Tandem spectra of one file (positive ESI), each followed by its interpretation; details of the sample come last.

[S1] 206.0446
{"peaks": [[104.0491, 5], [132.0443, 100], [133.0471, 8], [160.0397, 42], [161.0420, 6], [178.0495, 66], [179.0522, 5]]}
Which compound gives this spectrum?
Putatively xanthurenic acid (C10H7NO4, [M+H]+): O=C(O)c1cc(O)c2cccc(O)c2n1. RT 3.2 min.
Assigned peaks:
- m/z 178.0495 C9H8NO3+ (loss of CO)
- m/z 160.0397 C9H6NO2+ (loss of CH2O2)
- m/z 132.0443 C8H6NO+ (loss of C2H2O3)
- m/z 104.0491 C7H6N+

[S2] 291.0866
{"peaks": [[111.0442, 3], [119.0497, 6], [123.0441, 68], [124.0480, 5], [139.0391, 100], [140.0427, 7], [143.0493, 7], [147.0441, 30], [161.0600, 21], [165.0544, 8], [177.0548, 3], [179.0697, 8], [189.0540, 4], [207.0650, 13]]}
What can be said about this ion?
[M+H]+ of epicatechin (C15H14O6); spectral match. c12c(O)cc(O)cc1OC(c1ccc(O)c(O)c1)C(O)C2 Ambiguous: 3`,4,4`,5,7-Pentahydroxyflavan (Oc1cc(O)c2c(c1)OC(c1ccc(O)c(O)c1)CC2O) fits too. RT 3.3 min.
Assigned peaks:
- m/z 207.0650 C11H11O4+ (loss of C4H4O2)
- m/z 189.0540 C11H9O3+
- m/z 179.0697 C10H11O3+
- m/z 177.0548 C10H9O3+
- m/z 165.0544 C9H9O3+
- m/z 161.0600 C10H9O2+
- m/z 147.0441 C9H7O2+
- m/z 143.0493 C10H7O+
- m/z 139.0391 C7H7O3+
- m/z 123.0441 C7H7O2+
- m/z 119.0497 C8H7O+
- m/z 111.0442 C6H7O2+

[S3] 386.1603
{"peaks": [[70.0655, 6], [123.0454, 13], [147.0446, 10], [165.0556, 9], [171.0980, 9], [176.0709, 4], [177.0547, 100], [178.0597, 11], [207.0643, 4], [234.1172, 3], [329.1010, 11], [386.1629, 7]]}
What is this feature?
Composition C21H24NO6+; not identified further. RT 3.4 min.
Assigned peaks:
- m/z 386.1629 precursor
- m/z 329.1010 C18H17O6+ (loss of C3H7N)
- m/z 207.0643 C11H11O4+
- m/z 177.0547 C10H9O3+
- m/z 165.0556 C9H9O3+
- m/z 147.0446 C9H7O2+
- m/z 70.0655 C4H8N+

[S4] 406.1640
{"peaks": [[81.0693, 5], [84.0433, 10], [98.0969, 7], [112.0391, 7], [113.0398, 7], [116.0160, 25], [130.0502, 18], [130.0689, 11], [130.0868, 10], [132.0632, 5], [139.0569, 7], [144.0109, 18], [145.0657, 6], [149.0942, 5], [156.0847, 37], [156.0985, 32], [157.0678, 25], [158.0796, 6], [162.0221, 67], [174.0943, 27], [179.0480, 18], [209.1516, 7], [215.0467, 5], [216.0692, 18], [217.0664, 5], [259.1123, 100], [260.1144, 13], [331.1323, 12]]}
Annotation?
Likely formula C16H27N3O7S ([M+H]+, ion C16H28N3O7S+). Likely class: Carboxylic acids and derivatives. RT 3.4 min.
Chance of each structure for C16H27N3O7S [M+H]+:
- CCCC(CC=O)SCC(NC(=O)CCC(N)C(=O)O)C(=O)NCC(=O)O (37%)
- other (63%)
Assigned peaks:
- m/z 331.1323 C14H23N2O5S+ (loss of C2H5NO2)
- m/z 259.1123 C11H19N2O3S+
- m/z 216.0692 C9H14NO3S+
- m/z 179.0480 C5H11N2O3S+
- m/z 174.0943 C8H16NOS+
- m/z 162.0221 C5H8NO3S+
- m/z 157.0678 C8H13OS+
- m/z 156.0847 C8H14NS+
- m/z 145.0657 C10H9O+
- m/z 144.0109 C5H6NO2S+
- m/z 139.0569 C8H11S+
- m/z 130.0868 C6H12NO2+
- m/z 130.0689 C6H12NS+
- m/z 130.0502 C5H8NO3+
- m/z 116.0160 C4H6NOS+
- m/z 112.0391 C5H6NO2+
- m/z 98.0969 C6H12N+
- m/z 81.0693 C6H9+

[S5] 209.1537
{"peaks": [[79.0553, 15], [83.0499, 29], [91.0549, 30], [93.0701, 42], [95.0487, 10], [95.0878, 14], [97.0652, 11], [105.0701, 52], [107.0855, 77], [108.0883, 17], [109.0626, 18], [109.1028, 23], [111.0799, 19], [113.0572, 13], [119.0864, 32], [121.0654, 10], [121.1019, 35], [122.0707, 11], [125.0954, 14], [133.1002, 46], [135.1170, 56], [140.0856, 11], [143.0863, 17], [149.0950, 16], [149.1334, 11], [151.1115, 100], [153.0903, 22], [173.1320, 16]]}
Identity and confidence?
Composition C13H21O2+; not identified further. RT 3.7 min.
Assigned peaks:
- m/z 173.1320 C13H17+ (loss of 2 H2O)
- m/z 153.0903 C9H13O2+ (loss of C4H8)
- m/z 151.1115 C10H15O+ (loss of C3H6O)
- m/z 149.1334 C11H17+ (loss of C2H4O2)
- m/z 143.0863 C11H11+ (loss of C2H10O2)
- m/z 135.1170 C10H15+ (loss of C3H6O2)
- m/z 125.0954 C8H13O+ (loss of C5H8O)
- m/z 121.1019 C9H13+ (loss of C4H8O2)
- m/z 121.0654 C8H9O+ (loss of C5H12O)
- m/z 119.0864 C9H11+ (loss of C4H10O2)
- m/z 111.0799 C7H11O+ (loss of C6H10O)
- m/z 107.0855 C8H11+
- m/z 105.0701 C8H9+
- m/z 97.0652 C6H9O+
- m/z 95.0487 C6H7O+
- m/z 93.0701 C7H9+
- m/z 91.0549 C7H7+
- m/z 83.0499 C5H7O+

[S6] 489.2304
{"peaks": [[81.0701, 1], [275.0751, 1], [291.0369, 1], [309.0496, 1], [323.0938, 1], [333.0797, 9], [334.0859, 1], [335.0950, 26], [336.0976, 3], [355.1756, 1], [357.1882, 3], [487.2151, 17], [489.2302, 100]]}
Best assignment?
Likely formula C21H38O11 ([M+Na]+, ion C21H38NaO11+). RT 3.8 min.
Assigned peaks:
- m/z 489.2302 precursor
- m/z 357.1882 C16H30NaO7+
- m/z 335.0950 C11H20NaO10+
- m/z 333.0797 C11H18NaO10+

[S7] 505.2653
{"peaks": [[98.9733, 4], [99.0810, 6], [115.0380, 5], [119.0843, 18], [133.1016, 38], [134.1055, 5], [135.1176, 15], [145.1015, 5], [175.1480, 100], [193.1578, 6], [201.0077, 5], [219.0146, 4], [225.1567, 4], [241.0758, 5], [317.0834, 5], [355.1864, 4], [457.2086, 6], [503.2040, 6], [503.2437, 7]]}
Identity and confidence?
Composition C24H41O11+; not identified further. RT 3.8 min.
Assigned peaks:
- m/z 457.2086 C22H33O10+ (loss of C2H8O)
- m/z 219.0146 C7H7O8+
- m/z 193.1578 C13H21O+
- m/z 175.1480 C13H19+
- m/z 145.1015 C11H13+
- m/z 135.1176 C10H15+
- m/z 133.1016 C10H13+
- m/z 99.0810 C6H11O+

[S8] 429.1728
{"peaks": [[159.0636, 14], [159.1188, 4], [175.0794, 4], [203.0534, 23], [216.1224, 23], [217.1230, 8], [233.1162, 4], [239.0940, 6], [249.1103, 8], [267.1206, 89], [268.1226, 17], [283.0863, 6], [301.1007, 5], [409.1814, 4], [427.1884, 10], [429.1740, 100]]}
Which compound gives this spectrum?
Likely formula C18H30O10 ([M+Na]+, ion C18H30NaO10+). RT 4.0 min.
Chance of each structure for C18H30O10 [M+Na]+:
- CC(CC=CCC(C)C(CC(=O)O)OC1OC(CO)C(O)C(O)C1O)C(=O)O (10%)
- other (90%)
Assigned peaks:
- m/z 429.1740 precursor
- m/z 267.1206 C12H20NaO5+
- m/z 249.1103 C12H18NaO4+
- m/z 203.0534 C6H12NaO6+
- m/z 159.0636 C5H12NaO4+

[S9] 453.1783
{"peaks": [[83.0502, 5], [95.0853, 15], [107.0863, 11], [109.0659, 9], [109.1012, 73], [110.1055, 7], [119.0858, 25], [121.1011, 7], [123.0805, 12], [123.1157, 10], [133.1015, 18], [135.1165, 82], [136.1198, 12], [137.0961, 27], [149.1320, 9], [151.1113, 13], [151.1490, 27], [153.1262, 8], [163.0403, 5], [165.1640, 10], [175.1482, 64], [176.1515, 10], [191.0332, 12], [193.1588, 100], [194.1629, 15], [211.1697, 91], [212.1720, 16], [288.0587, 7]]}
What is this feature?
Level 3: related to the [M+H]+ ion of a known compound, CC1=C(CCC(C)OC2OC(CO)C(O)C(O)C2O)C(C)(C)CC(=O)C1, with +O3S (+79.9568 Da). So [M+H]+ of C19H32O10S. RT 4.0 min.
Assigned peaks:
- m/z 211.1697 C13H23O2+
- m/z 193.1588 C13H21O+
- m/z 191.0332 C10H7O4+
- m/z 175.1482 C13H19+
- m/z 165.1640 C12H21+
- m/z 151.1490 C11H19+
- m/z 151.1113 C10H15O+
- m/z 149.1320 C11H17+
- m/z 137.0961 C9H13O+
- m/z 135.1165 C10H15+
- m/z 133.1015 C10H13+
- m/z 123.0805 C8H11O+
- m/z 121.1011 C9H13+
- m/z 119.0858 C9H11+
- m/z 109.1012 C8H13+
- m/z 107.0863 C8H11+
- m/z 95.0853 C7H11+

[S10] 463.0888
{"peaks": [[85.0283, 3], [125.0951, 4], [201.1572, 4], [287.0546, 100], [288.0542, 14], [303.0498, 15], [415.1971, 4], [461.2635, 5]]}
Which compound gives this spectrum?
Composition C21H19O12+; not identified further. Likely class: Flavonoids. RT 4.1 min.
Chance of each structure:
- O=C(O)C1OC(Oc2cc3c(O)cc(O)cc3[o+]c2-c2ccc(O)c(O)c2)C(O)C(O)C1O as [M]+ (10%)
- O=C(O)C1OC(Oc2cc(O)c3cc(O)c(-c4ccc(O)c(O)c4)[o+]c3c2)C(O)C(O)C1O as [M]+ (5%)
- Luteolin 7-glucuronide, O=C(O)C1OC(Oc2cc(O)c3c(=O)cc(-c4ccc(O)c(O)c4)oc3c2)C(O)C(O)C1O as [M+H]+ (4%)
- other (81%)
Assigned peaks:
- m/z 303.0498 C15H11O7+
- m/z 287.0546 C15H11O6+

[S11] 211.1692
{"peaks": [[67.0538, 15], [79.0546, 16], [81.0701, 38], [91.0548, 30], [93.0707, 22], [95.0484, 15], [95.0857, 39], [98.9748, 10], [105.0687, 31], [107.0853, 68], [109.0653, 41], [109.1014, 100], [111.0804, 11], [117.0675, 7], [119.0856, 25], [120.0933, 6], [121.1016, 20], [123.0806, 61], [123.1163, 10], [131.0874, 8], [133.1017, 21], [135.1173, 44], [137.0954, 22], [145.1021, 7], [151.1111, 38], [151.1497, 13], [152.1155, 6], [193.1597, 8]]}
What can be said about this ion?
Composition C13H23O2+; not identified further. RT 4.1 min.
Assigned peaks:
- m/z 193.1597 C13H21O+ (loss of H2O)
- m/z 151.1111 C10H15O+ (loss of C3H8O)
- m/z 145.1021 C11H13+ (loss of C2H10O2)
- m/z 137.0954 C9H13O+ (loss of C4H10O)
- m/z 135.1173 C10H15+ (loss of C3H8O2)
- m/z 133.1017 C10H13+ (loss of C3H10O2)
- m/z 123.1163 C9H15+ (loss of C4H8O2)
- m/z 123.0806 C8H11O+ (loss of C5H12O)
- m/z 121.1016 C9H13+ (loss of C4H10O2)
- m/z 111.0804 C7H11O+
- m/z 109.1014 C8H13+
- m/z 109.0653 C7H9O+
- m/z 107.0853 C8H11+
- m/z 95.0857 C7H11+
- m/z 95.0484 C6H7O+
- m/z 93.0707 C7H9+
- m/z 91.0548 C7H7+
- m/z 81.0701 C6H9+
- m/z 79.0546 C6H7+
- m/z 67.0538 C5H7+

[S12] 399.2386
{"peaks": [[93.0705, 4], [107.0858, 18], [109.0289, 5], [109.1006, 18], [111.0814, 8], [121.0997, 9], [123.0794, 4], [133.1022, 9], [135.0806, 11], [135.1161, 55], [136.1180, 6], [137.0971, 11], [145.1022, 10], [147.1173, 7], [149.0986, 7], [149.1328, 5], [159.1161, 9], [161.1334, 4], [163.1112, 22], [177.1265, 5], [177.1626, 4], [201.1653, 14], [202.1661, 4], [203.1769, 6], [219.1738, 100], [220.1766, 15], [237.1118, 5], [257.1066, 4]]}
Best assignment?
Level 3: related to the [M+H]+ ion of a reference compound, CC1=C(CCC(C)OC2OC(CO)C(O)C(O)C2O)C(C)(C)CC(=O)C1, with +C2H2 (+26.0157 Da). That gives C21H34O7 ([M+H]+). The link is tentative. RT 4.2 min.
Assigned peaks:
- m/z 219.1738 C15H23O+
- m/z 177.1265 C12H17O+
- m/z 163.1112 C11H15O+
- m/z 161.1334 C12H17+
- m/z 159.1161 C12H15+
- m/z 149.1328 C11H17+
- m/z 147.1173 C11H15+
- m/z 145.1022 C11H13+
- m/z 137.0971 C9H13O+
- m/z 135.1161 C10H15+
- m/z 135.0806 C9H11O+
- m/z 133.1022 C10H13+
- m/z 111.0814 C7H11O+
- m/z 109.1006 C8H13+
- m/z 107.0858 C8H11+
- m/z 93.0705 C7H9+

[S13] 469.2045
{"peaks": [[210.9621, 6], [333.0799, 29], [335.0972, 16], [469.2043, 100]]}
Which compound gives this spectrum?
Composition C21H34NaO10+; not identified further. RT 4.4 min.
Assigned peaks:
- m/z 469.2043 precursor
- m/z 335.0972 C13H19O10+

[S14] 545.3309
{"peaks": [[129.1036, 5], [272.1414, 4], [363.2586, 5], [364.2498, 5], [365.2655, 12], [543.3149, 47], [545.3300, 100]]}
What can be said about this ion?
Unassigned. RT 4.5 min.

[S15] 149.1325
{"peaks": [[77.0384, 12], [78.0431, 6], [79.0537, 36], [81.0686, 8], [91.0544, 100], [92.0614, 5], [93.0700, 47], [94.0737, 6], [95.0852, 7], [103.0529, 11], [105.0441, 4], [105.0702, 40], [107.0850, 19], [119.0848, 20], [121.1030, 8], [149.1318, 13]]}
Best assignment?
Composition C11H17+; not identified further. RT 7.0 min.
Assigned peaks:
- m/z 149.1318 precursor
- m/z 119.0848 C9H11+ (loss of C2H6)
- m/z 107.0850 C8H11+ (loss of C3H6)
- m/z 105.0702 C8H9+ (loss of C3H8)
- m/z 95.0852 C7H11+ (loss of C4H6)
- m/z 93.0700 C7H9+ (loss of C4H8)
- m/z 91.0544 C7H7+ (loss of C4H10)
- m/z 79.0537 C6H7+ (loss of C5H10)
- m/z 77.0384 C6H5+ (loss of C5H12)

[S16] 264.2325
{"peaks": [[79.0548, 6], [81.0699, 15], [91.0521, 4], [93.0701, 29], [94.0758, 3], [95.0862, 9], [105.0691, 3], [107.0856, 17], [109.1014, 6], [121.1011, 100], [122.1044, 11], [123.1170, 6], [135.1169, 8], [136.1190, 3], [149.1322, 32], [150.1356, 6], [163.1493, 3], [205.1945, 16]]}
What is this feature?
Composition C17H30NO+; not identified further. RT 7.0 min.
Assigned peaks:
- m/z 205.1945 C15H25+ (loss of C2H5NO)
- m/z 149.1322 C11H17+
- m/z 135.1169 C10H15+
- m/z 123.1170 C9H15+
- m/z 121.1011 C9H13+
- m/z 109.1014 C8H13+
- m/z 107.0856 C8H11+
- m/z 95.0862 C7H11+
- m/z 93.0701 C7H9+
- m/z 81.0699 C6H9+
- m/z 79.0548 C6H7+

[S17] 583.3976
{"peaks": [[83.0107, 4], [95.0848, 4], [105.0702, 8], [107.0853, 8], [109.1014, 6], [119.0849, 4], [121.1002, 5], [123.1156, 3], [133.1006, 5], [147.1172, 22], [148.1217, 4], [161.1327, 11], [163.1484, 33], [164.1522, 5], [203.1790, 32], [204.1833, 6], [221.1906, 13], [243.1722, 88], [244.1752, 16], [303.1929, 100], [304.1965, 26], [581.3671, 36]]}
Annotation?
Composition C34H56NaO6+; not identified further. RT 7.1 min.
Assigned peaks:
- m/z 303.1929 C17H28NaO3+
- m/z 243.1722 C15H24NaO+
- m/z 221.1906 C15H25O+
- m/z 203.1790 C15H23+
- m/z 163.1484 C12H19+
- m/z 161.1327 C12H17+
- m/z 147.1172 C11H15+
- m/z 133.1006 C10H13+
- m/z 119.0849 C9H11+
- m/z 109.1014 C8H13+
- m/z 107.0853 C8H11+
- m/z 105.0702 C8H9+
- m/z 83.0107 C2H4NaO2+

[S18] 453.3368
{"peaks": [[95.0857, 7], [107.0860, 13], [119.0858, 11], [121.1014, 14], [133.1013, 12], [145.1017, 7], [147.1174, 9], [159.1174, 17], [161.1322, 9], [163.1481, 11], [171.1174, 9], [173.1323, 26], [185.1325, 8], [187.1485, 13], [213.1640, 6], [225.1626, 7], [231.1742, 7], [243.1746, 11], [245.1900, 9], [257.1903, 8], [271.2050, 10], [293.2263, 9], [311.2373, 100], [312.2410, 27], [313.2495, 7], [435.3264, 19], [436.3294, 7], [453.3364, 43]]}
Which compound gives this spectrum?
Composition C30H45O3+; not identified further. RT 7.5 min.
Assigned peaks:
- m/z 453.3364 precursor
- m/z 435.3264 C30H43O2+ (loss of H2O)
- m/z 311.2373 C22H31O+
- m/z 293.2263 C22H29+
- m/z 271.2050 C19H27O+
- m/z 257.1903 C18H25O+
- m/z 245.1900 C17H25O+
- m/z 243.1746 C17H23O+
- m/z 231.1742 C16H23O+
- m/z 225.1626 C17H21+
- m/z 213.1640 C16H21+
- m/z 187.1485 C14H19+
- m/z 185.1325 C14H17+
- m/z 173.1323 C13H17+
- m/z 171.1174 C13H15+
- m/z 163.1481 C12H19+
- m/z 161.1322 C12H17+
- m/z 159.1174 C12H15+
- m/z 147.1174 C11H15+
- m/z 145.1017 C11H13+
- m/z 133.1013 C10H13+
- m/z 121.1014 C9H13+
- m/z 119.0858 C9H11+
- m/z 107.0860 C8H11+
- m/z 95.0857 C7H11+

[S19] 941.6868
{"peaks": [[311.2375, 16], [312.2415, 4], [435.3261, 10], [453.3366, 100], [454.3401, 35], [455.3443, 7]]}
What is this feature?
Composition C60H93O8+; not identified further. RT 7.6 min.
Assigned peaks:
- m/z 453.3366 C30H45O3+
- m/z 435.3261 C30H43O2+
- m/z 311.2375 C22H31O+

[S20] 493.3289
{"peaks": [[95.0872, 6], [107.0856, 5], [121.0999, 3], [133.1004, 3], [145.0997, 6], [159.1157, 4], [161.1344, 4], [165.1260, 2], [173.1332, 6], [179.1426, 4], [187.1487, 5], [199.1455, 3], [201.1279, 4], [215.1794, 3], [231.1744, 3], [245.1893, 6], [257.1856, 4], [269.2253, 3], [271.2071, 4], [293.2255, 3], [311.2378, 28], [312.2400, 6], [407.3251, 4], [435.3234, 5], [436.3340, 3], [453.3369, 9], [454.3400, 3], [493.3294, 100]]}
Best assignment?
Likely formula C30H46O4 ([M+Na]+, ion C30H46NaO4+). RT 7.6 min.
Assigned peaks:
- m/z 493.3294 precursor
- m/z 453.3369 C30H45O3+ (loss of HNaO)
- m/z 436.3340 C30H44O2+•
- m/z 311.2378 C22H31O+
- m/z 271.2071 C19H27O+
- m/z 245.1893 C17H25O+
- m/z 231.1744 C16H23O+
- m/z 215.1794 C16H23+
- m/z 201.1279 C14H17O+
- m/z 187.1487 C14H19+
- m/z 179.1426 C12H19O+
- m/z 173.1332 C13H17+
- m/z 165.1260 C9H18NaO+
- m/z 133.1004 C10H13+
- m/z 107.0856 C8H11+

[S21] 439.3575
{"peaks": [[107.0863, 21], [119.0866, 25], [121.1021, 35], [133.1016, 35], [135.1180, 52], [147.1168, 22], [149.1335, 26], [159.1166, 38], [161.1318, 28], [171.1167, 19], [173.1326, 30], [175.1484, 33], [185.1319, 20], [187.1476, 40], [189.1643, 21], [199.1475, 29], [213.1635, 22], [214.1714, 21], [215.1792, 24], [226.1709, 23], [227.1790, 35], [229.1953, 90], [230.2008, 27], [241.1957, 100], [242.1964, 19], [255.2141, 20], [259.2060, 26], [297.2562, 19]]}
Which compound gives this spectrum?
Composition C30H47O2+; not identified further. RT 7.9 min.
Chance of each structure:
- Trametenolic acid, CC(C)=CCCC(C(=O)O)C1CCC2(C)C3=C(CCC12C)C1(C)CCC(O)C(C)(C)C1CC3 as [M+H-H2O]+ (9%)
- Astraeusin C, CC(C=O)=CC=CC(C)C1CCC2(C)C3=C(CCC12C)C1(C)CCC(O)C(C)(C)C1CC3 as [M+H]+ (7%)
- other (84%)
Assigned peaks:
- m/z 297.2562 C22H33+
- m/z 259.2060 C18H27O+
- m/z 241.1957 C18H25+
- m/z 229.1953 C17H25+
- m/z 227.1790 C17H23+
- m/z 226.1709 C17H22+•
- m/z 215.1792 C16H23+
- m/z 214.1714 C16H22+•
- m/z 213.1635 C16H21+
- m/z 199.1475 C15H19+
- m/z 189.1643 C14H21+
- m/z 187.1476 C14H19+
- m/z 185.1319 C14H17+
- m/z 175.1484 C13H19+
- m/z 173.1326 C13H17+
- m/z 171.1167 C13H15+
- m/z 161.1318 C12H17+
- m/z 159.1166 C12H15+
- m/z 147.1168 C11H15+
- m/z 133.1016 C10H13+
- m/z 121.1021 C9H13+
- m/z 107.0863 C8H11+

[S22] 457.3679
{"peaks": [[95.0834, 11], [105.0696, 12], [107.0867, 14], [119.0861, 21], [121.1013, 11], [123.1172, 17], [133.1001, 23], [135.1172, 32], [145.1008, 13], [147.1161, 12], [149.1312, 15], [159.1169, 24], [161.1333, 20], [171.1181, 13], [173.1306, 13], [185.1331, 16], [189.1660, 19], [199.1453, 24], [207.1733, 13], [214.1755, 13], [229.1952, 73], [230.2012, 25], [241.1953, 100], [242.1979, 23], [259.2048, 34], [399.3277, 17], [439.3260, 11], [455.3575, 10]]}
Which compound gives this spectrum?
Tentative: Trametenolic acid (C30H48O3, [M+H]+), CC(C)=CCCC(C(=O)O)C1CCC2(C)C3=C(CCC12C)C1(C)CCC(O)C(C)(C)C1CC3, or a close isomer. RT 7.9 min.
Assigned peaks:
- m/z 241.1953 C18H25+
- m/z 229.1952 C17H25+
- m/z 185.1331 C14H17+
- m/z 161.1333 C12H17+
- m/z 159.1169 C12H15+
- m/z 147.1161 C11H15+
- m/z 145.1008 C11H13+
- m/z 135.1172 C10H15+
- m/z 123.1172 C9H15+
- m/z 121.1013 C9H13+
- m/z 119.0861 C9H11+
- m/z 105.0696 C8H9+

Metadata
Species named by the depositors: Acinonyx jubatus
Instrument: maXis
Run details: method: C18 positive ESI maXis
Study: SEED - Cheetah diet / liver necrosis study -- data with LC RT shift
